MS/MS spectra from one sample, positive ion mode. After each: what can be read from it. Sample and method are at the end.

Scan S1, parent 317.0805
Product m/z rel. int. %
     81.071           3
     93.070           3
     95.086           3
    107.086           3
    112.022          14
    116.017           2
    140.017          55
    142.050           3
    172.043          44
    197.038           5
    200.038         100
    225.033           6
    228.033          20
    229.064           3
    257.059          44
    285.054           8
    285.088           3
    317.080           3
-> C12H17N2O6S+; most likely C12H16N2O6S as [M+H]+. No structure assigned. (p = 0.98). It comes off at 4.3 min.
Possible structures for C12H16N2O6S [M+H]+ (probability): COC(=O)CNC(=O)C1CSC2(C(=O)OC)CCC(=O)N12 (in silico) (0.11); other (0.89)
Peaks: 112.022 C5H6NS+; 140.017 C6H6NOS+; 172.043 C7H10NO2S+; 197.038 C8H9N2O2S+; 200.038 C8H10NO3S+; 225.033 C9H9N2O3S+ (loss of C3H8O3); 228.033 C9H10NO4S+ (loss of C3H7NO2); 257.059 C10H13N2O4S+ (loss of C2H4O2); 285.054 C11H13N2O5S+ (loss of CH4O); 317.080 C12H17N2O6S+ (precursor)

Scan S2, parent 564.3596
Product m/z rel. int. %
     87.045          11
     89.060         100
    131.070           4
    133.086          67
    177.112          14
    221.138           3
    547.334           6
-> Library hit: dodecaethylene glycol; C24H50O13; [M+NH4]+; C(COCCOCCOCCOCCO)OCCOCCOCCOCCOCCOCCOCCO. It comes off at 4.4 min.
Peaks: 87.045 C4H7O2+; 89.060 C4H9O2+; 131.070 C6H11O3+; 177.112 C8H17O4+; 221.138 C10H21O5+; 547.334 C24H51O13+ (loss of NH3)

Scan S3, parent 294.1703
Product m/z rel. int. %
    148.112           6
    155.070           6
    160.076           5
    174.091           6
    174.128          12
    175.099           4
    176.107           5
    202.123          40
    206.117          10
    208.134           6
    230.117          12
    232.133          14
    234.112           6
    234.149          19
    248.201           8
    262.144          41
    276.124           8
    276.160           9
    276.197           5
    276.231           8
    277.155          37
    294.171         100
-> Ion formula C16H24NO4+; adduct and structure open. (p = 0.99). It comes off at 4.4 min.
Peaks: 148.112 C10H14N+; 155.070 C8H11O3+; 160.076 C10H10NO+; 174.091 C11H12NO+; 174.128 C12H16N+; 175.099 C11H13NO+•; 176.107 C11H14NO+; 202.123 C13H16NO+ (loss of C3H8O3); 206.117 C12H16NO2+ (loss of C4H8O2); 208.134 C12H18NO2+ (loss of C4H6O2); 230.117 C14H16NO2+ (loss of C2H8O2); 232.133 C14H18NO2+ (loss of C2H6O2); 234.112 C13H16NO3+ (loss of C3H8O); 234.149 C14H20NO2+ (loss of C2H4O2); 262.144 C15H20NO3+ (loss of CH4O); 276.160 C16H22NO3+ (loss of H2O); 294.171 C16H24NO4+ (precursor)

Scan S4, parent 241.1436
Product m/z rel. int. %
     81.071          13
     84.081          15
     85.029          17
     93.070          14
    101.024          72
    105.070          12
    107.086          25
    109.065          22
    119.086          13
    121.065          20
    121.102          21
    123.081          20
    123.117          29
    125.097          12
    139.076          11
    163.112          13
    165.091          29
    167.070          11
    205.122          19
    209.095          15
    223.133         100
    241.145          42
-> Formula only (level 4): C13H20O4, [M+H]+. It comes off at 4.4 min.
Peaks: 81.071 C6H9+; 85.029 C4H5O2+; 93.070 C7H9+; 101.024 C4H5O3+; 105.070 C8H9+; 107.086 C8H11+; 109.065 C7H9O+; 119.086 C9H11+; 121.065 C8H9O+; 121.102 C9H13+; 123.081 C8H11O+; 123.117 C9H15+; 125.097 C8H13O+; 139.076 C8H11O2+; 163.112 C11H15O+ (loss of C2H6O3); 165.091 C10H13O2+ (loss of C3H8O2); 167.070 C9H11O3+ (loss of C4H10O); 205.122 C13H17O2+ (loss of 2 H2O); 223.133 C13H19O3+ (loss of H2O); 241.145 C13H21O4+ (precursor)

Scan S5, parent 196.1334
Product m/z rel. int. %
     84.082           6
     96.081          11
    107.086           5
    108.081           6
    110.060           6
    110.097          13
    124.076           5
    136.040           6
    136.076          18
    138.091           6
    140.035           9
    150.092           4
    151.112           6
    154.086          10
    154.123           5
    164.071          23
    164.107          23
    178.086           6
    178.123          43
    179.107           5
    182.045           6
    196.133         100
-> Ion formula C11H18NO2+; adduct and structure open. This ion alone may not settle the call. (p = 0.94). It comes off at 4.4 min.
Peaks: 107.086 C8H11+ (loss of C3H7NO2); 150.092 C9H12NO+ (loss of C2H6O); 151.112 C10H15O+ (loss of CH3NO); 154.086 C8H12NO2+ (loss of C3H6); 154.123 C9H16NO+ (loss of C2H2O); 164.107 C10H14NO+ (loss of CH4O); 178.123 C11H16NO+ (loss of H2O); 179.107 C11H15O2+ (loss of NH3); 196.133 C11H18NO2+ (precursor)

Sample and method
Source given for the study: environmental samples
Instrument: Q Exactive
Sample: extract: solid-phase extraction, PPL cartridge; setting: California Current Ecosystem, open ocean; material: seawater dissolved organic matter
Study: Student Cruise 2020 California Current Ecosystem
